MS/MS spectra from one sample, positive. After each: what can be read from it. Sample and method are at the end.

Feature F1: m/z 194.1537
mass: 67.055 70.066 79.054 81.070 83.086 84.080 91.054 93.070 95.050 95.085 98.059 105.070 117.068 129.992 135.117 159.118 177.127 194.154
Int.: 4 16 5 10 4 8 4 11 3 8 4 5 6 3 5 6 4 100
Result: Ion formula C12H20NO+; adduct and structure open. Confidence 1.00. Retention 16.0 min.
Peak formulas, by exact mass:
  194.154: C12H20NO+ precursor
  177.127: C12H17O+
  159.118: C12H15+
  135.117: C10H15+
  105.070: C8H9+
  98.059: C5H8NO+
  95.085: C7H11+
  93.070: C7H9+
  91.054: C7H7+
  84.080: C5H10N+
  83.086: C6H11+
  81.070: C6H9+
  79.054: C6H7+
  70.066: C4H8N+

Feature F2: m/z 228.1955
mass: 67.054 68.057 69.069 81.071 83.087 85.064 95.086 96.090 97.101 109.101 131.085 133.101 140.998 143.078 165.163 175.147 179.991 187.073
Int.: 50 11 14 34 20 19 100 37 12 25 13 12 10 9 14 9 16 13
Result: Ion formula C13H26NO2+; adduct and structure open. Confidence 0.99. Retention 16.1 min.
Peak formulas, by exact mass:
  165.163: C12H21+
  133.101: C10H13+
  109.101: C8H13+
  97.101: C7H13+
  95.086: C7H11+
  85.064: C5H9O+
  69.069: C5H9+
  67.054: C5H7+

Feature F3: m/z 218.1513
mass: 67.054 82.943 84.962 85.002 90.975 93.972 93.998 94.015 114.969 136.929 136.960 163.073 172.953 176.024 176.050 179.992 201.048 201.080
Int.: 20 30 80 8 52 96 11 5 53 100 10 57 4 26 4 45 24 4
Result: No confident match or formula. Retention 16.2 min.

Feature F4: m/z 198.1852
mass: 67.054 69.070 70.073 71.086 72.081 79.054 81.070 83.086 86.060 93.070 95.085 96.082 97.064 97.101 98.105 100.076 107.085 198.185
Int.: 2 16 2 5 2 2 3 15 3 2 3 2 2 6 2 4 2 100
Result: Ion formula C12H24NO+; adduct and structure open. Confidence 1.00. Retention 16.3 min.
Peak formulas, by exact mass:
  198.185: C12H24NO+ precursor
  107.085: C8H11+
  100.076: C5H10NO+
  97.101: C7H13+
  97.064: C6H9O+
  95.085: C7H11+
  93.070: C7H9+
  86.060: C4H8NO+
  83.086: C6H11+
  81.070: C6H9+
  79.054: C6H7+
  72.081: C4H10N+
  71.086: C5H11+
  69.070: C5H9+
  67.054: C5H7+

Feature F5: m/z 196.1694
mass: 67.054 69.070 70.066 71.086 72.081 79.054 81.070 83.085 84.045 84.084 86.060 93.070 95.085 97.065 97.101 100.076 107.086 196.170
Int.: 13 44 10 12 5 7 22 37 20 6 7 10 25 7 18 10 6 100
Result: Ion formula C12H22NO+; adduct and structure open. Confidence 0.99. Retention 16.5 min.
Peak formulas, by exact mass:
  196.170: C12H22NO+ precursor
  107.086: C8H11+
  100.076: C5H10NO+
  97.101: C7H13+
  97.065: C6H9O+
  95.085: C7H11+
  93.070: C7H9+
  86.060: C4H8NO+
  84.045: C4H6NO+
  83.085: C6H11+
  81.070: C6H9+
  79.054: C6H7+
  72.081: C4H10N+
  71.086: C5H11+
  69.070: C5H9+
  67.054: C5H7+

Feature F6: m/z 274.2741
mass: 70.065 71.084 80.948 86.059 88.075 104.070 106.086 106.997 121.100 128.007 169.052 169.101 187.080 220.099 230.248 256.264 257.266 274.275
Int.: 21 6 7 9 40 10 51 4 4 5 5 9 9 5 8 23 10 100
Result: Likely formula C16H35NO2 ([M+H]+, ion C16H36NO2+). Confidence 0.93. Retention 16.7 min.
Possible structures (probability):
  0.34 Lauryldiethanolamine, CCCCCCCCCCCCN(CCO)CCO as [M+H]+
  0.12 Palmitic acid, CCCCCCCCCCCCCCCC(=O)O as [M+NH4]+
  0.54 other
Peak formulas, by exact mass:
  274.275: C16H36NO2+ precursor
  256.264: C16H34NO+
  230.248: C14H32NO+
  121.100: C9H13+
  106.086: C4H12NO2+
  104.070: C4H10NO2+
  88.075: C4H10NO+
  86.059: C4H8NO+
  70.065: C4H8N+

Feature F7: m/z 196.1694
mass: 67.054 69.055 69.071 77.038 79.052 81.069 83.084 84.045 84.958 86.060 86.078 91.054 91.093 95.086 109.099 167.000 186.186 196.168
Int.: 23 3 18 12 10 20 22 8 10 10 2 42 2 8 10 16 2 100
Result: Ion formula C12H22NO+; adduct and structure open. Confidence 0.99. Retention 17.0 min.
Possible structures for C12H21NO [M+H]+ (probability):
  0.18 Cornifronin A, CCCCC(C)C=C(C)C=CC(N)=O
  0.13 CC12CCC(CC1=CC(N)O)C2(C)C
  0.69 other
Peak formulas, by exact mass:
  196.168: C12H22NO+ precursor
  95.086: C7H11+
  91.054: C7H7+
  86.060: C4H8NO+
  84.045: C4H6NO+
  81.069: C6H9+
  77.038: C6H5+
  67.054: C5H7+

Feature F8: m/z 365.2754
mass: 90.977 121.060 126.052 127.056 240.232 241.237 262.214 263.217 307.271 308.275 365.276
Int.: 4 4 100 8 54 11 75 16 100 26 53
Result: [M+Na]+ of C19H38N2O3: Lauramidopropyl betaine, CCCCCCCCCCCC(=O)NCCC[N+](C)(C)CC(=O)[O-], or an isomer much like it. Confidence 0.91. Retention 17.6 min.
Possible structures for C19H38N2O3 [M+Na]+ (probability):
  0.91 Lauramidopropyl betaine, CCCCCCCCCCCC(=O)NCCC[N+](C)(C)CC(=O)[O-]
  0.09 other
Peak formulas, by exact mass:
  365.276: C19H38N2NaO3+ precursor
  307.271: C17H36N2NaO+
  262.214: C15H29NNaO+
  240.232: C15H30NO+
  126.052: C4H9NNaO2+
  121.060: C3H9N2O3+

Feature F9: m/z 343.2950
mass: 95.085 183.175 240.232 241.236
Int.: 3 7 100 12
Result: Ion formula C19H39N2O3+; adduct and structure open. Class: Carboxylic acids and derivatives. Confidence 1.00. Retention 17.6 min.
Peak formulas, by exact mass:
  240.232: C15H30NO+
  183.175: C12H23O+

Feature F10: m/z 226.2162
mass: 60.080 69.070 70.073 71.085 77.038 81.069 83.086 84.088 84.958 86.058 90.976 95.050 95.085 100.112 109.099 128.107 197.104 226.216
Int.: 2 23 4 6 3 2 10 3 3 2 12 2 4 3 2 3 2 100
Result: Ion formula C14H28NO+; adduct and structure open. Confidence 0.98. Retention 18.0 min.
Peak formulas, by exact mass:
  226.216: C14H28NO+ precursor
  128.107: C7H14NO+
  100.112: C6H14N+
  95.085: C7H11+
  95.050: C6H7O+
  83.086: C6H11+
  77.038: C6H5+
  71.085: C5H11+
  69.070: C5H9+
  60.080: C3H10N+

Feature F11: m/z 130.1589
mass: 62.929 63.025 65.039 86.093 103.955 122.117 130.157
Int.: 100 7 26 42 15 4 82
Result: Not annotated. Retention 19.1 min.

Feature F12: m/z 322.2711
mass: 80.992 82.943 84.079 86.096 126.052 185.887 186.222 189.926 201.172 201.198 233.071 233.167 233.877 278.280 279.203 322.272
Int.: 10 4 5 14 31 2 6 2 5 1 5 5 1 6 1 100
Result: Ion formula C18H37NNaO2+; adduct and structure open. Another ion of the same compound would help confirm this. Confidence 0.90. Retention 19.1 min.
Peak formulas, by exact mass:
  322.272: C18H37NNaO2+ precursor
  278.280: C17H37NNa+
  186.222: C12H28N+
  126.052: C4H9NNaO2+
  86.096: C5H12N+

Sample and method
Source: Homo sapiens
Mass spectrometer: 6540 Q-TOF LC/MS
Time: 16 h
Treatment: IL-12/IL-18 cytokines
Material: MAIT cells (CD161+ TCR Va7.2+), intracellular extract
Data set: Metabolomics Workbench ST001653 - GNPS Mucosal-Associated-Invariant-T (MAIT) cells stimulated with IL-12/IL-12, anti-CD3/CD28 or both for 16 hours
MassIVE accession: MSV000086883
